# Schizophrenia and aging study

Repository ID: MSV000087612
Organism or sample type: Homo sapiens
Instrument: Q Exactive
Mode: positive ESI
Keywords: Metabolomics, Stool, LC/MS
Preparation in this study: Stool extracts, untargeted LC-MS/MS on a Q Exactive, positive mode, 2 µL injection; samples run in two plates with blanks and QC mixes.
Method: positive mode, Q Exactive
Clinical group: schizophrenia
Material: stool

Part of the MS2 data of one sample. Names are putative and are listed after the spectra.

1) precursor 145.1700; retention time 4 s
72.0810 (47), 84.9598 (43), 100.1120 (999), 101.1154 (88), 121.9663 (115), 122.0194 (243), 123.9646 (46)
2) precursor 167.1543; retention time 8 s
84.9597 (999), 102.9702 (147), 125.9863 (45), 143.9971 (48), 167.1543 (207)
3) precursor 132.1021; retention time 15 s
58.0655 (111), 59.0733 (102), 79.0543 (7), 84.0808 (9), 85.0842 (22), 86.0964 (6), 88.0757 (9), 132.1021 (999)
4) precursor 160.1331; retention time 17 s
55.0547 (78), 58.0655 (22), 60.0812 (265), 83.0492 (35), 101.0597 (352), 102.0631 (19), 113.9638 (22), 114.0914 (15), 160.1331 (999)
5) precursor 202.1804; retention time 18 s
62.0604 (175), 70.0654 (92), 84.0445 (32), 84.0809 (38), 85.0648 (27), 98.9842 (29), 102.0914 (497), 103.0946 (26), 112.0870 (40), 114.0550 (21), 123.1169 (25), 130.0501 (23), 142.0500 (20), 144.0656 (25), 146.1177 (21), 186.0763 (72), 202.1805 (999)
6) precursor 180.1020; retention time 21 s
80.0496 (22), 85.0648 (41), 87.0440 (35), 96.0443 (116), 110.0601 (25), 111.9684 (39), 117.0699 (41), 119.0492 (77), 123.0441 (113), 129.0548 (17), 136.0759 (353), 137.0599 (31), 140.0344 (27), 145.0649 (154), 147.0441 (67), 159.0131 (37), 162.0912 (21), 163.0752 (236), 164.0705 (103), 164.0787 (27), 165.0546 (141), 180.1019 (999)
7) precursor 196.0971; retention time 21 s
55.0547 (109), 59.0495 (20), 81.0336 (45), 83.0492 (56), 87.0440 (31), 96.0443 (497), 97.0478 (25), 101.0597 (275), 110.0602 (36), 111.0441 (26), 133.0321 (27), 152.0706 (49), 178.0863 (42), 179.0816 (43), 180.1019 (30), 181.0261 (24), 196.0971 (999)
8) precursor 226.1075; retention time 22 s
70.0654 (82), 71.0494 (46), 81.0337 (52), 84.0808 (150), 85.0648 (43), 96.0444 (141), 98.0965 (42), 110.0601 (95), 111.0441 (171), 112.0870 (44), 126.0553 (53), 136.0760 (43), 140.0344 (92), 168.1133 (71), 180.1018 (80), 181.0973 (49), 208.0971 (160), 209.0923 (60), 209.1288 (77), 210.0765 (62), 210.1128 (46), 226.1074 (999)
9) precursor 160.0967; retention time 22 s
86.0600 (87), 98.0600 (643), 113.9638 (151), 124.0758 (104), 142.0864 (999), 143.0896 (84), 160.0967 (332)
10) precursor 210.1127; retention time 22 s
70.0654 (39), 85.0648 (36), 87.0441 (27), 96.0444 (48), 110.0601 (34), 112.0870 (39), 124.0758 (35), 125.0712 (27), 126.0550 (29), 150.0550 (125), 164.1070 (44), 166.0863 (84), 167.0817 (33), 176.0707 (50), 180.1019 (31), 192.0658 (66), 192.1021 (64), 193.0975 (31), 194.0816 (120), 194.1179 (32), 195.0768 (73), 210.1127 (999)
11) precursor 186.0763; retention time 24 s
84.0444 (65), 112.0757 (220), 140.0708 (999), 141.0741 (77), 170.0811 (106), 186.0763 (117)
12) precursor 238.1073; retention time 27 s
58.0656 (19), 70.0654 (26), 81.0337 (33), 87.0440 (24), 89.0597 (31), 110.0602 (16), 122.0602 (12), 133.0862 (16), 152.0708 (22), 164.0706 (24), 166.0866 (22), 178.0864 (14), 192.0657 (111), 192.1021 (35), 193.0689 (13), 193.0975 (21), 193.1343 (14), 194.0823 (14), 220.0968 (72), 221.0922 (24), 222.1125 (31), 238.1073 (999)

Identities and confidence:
1 (145.1700): Likely formula C8H20N2 ([M+H]+, ion C8H21N2+).
Peaks: 100.1120 C6H14N+ (loss of C2H7N); 72.0810 C4H10N+ (loss of C4H11N)
2 (167.1543): No annotation.
3 (132.1021): The ion is C6H14NO2+.
Chance of each structure for C6H13NO2 [M+H]+: 27% Alanine betaine, CC(C(=O)[O-])[N+](C)(C)C; 73% something else
Peaks: 132.1021 C6H14NO2+ precursor; 88.0757 C4H10NO+ (loss of C2H4O); 86.0964 C5H12N+ (loss of CH2O2); 84.0808 C5H10N+ (loss of CH4O2); 79.0543 C6H7+ (loss of 2 H2O + NH3); 58.0655 C3H8N+ (loss of C3H6O2)
4 (160.1331): The ion is C8H18NO2+.
Peaks: 160.1331 C8H18NO2+ precursor; 114.0914 C6H12NO+ (loss of C2H6O); 101.0597 C5H9O2+ (loss of C3H9N); 83.0492 C5H7O+ (loss of C3H11NO); 60.0812 C3H10N+; 58.0655 C3H8N+; 55.0547 C4H7+
5 (202.1804): Tentative: 4-Hydroxy-1-(2-hydroxyethyl)-2,2,6,6-tetramethylpiperidine (C11H23NO2, [M+H]+), CC1(C)CC(O)CC(C)(C)N1CCO, or a close isomer.
Peaks: 202.1805 C11H24NO2+ precursor; 146.1177 C7H16NO2+ (loss of C4H8); 123.1169 C9H15+ (loss of C2H9NO2); 102.0914 C5H12NO+; 85.0648 C5H9O+; 84.0809 C5H10N+; 62.0604 C2H8NO+
6 (180.1020): The ion is C10H14NO2+.
Peaks: 180.1019 C10H14NO2+ precursor; 164.0705 C9H10NO2+ (loss of CH4); 163.0752 C10H11O2+ (loss of NH3); 162.0912 C10H12NO+ (loss of H2O); 145.0649 C10H9O+ (loss of H2O + NH3); 137.0599 C8H9O2+ (loss of C2H5N); 136.0759 C8H10NO+ (loss of C2H4O); 123.0441 C7H7O2+ (loss of C3H7N); 119.0492 C8H7O+ (loss of C2H7NO); 117.0699 C9H9+ (loss of CH5NO2); 110.0601 C6H8NO+ (loss of C4H6O); 96.0443 C5H6NO+ (loss of C5H8O); 87.0440 C4H7O2+ (loss of C6H7N); 85.0648 C5H9O+ (loss of C5H5NO); 80.0496 C5H6N+
7 (196.0971): The ion is C10H14NO3+.
Chance of each structure for C10H13NO3 [M+H]+: 14% 5-(4-oxo-1-pyridinyl)pentanoic acid, O=C(O)CCCCn1ccc(=O)cc1; 3% O=C([O-])CCCC[n+]1cccc(O)c1 (in silico); 83% something else
Peaks: 196.0971 C10H14NO3+ precursor; 178.0863 C10H12NO2+ (loss of H2O); 152.0706 C8H10NO2+ (loss of C2H4O); 111.0441 C6H7O2+ (loss of C4H7NO); 110.0602 C6H8NO+ (loss of C4H6O2); 101.0597 C5H9O2+ (loss of C5H5NO); 96.0443 C5H6NO+; 87.0440 C4H7O2+; 83.0492 C5H7O+; 81.0336 C5H5O+; 59.0495 C3H7O+; 55.0547 C4H7+
8 (226.1075): Likely formula C11H15NO4 ([M+H]+, ion C11H16NO4+).
Peaks: 226.1074 C11H16NO4+ precursor; 210.0765 C10H12NO4+ (loss of CH4); 208.0971 C11H14NO3+ (loss of H2O); 180.1018 C10H14NO2+ (loss of CH2O2); 140.0344 C6H6NO3+ (loss of C5H10O); 136.0760 C8H10NO+ (loss of C3H6O3); 126.0553 C6H8NO2+; 111.0441 C6H7O2+; 110.0601 C6H8NO+; 98.0965 C6H12N+; 96.0444 C5H6NO+; 85.0648 C5H9O+; 84.0808 C5H10N+; 81.0337 C5H5O+; 71.0494 C4H7O+; 70.0654 C4H8N+
9 (160.0967): The ion is C7H14NO3+.
Peaks: 160.0967 C7H14NO3+ precursor; 142.0864 C7H12NO2+ (loss of H2O); 124.0758 C7H10NO+ (loss of 2 H2O); 98.0600 C5H8NO+ (loss of C2H6O2); 86.0600 C4H8NO+ (loss of C3H6O2)
10 (210.1127): The ion is C11H16NO3+.
Peaks: 210.1127 C11H16NO3+ precursor; 194.0816 C10H12NO3+ (loss of CH4); 192.1021 C11H14NO2+ (loss of H2O); 180.1019 C10H14NO2+ (loss of CH2O); 176.0707 C10H10NO2+ (loss of CH6O); 166.0863 C9H12NO2+ (loss of C2H4O); 164.1070 C10H14NO+ (loss of CH2O2); 150.0550 C8H8NO2+ (loss of C3H8O); 126.0550 C6H8NO2+ (loss of C5H8O); 124.0758 C7H10NO+ (loss of C4H6O2); 110.0601 C6H8NO+; 96.0444 C5H6NO+; 87.0441 C4H7O2+; 85.0648 C5H9O+; 70.0654 C4H8N+
11 (186.0763): Likely formula C8H11NO4 ([M+H]+, ion C8H12NO4+).
Chance of each structure for C8H11NO4 [M+H]+: 9% CC(=O)CN1C(=O)CCC1C(=O)O (in silico); 5% 1-(2-oxopropanoyl)pyrrolidine-2-carboxylic acid, CC(=O)C(=O)N1CCCC1C(=O)O; 86% something else
Peaks: 186.0763 C8H12NO4+ precursor; 140.0708 C7H10NO2+ (loss of CH2O2); 112.0757 C6H10NO+ (loss of C2H2O3); 84.0444 C4H6NO+
12 (238.1073): Likely formula C12H15NO4 ([M+H]+, ion C12H16NO4+).
Peaks: 238.1073 C12H16NO4+ precursor; 220.0968 C12H14NO3+ (loss of H2O); 192.1021 C11H14NO2+ (loss of CH2O2); 192.0657 C10H10NO3+ (loss of C2H6O); 178.0864 C10H12NO2+ (loss of C2H4O2); 166.0866 C9H12NO2+ (loss of C3H4O2); 164.0706 C9H10NO2+ (loss of C3H6O2); 152.0708 C8H10NO2+ (loss of C4H6O2); 133.0862 C6H13O3+; 122.0602 C7H8NO+; 110.0602 C6H8NO+; 89.0597 C4H9O2+; 87.0440 C4H7O2+; 81.0337 C5H5O+; 70.0654 C4H8N+; 58.0656 C3H8N+
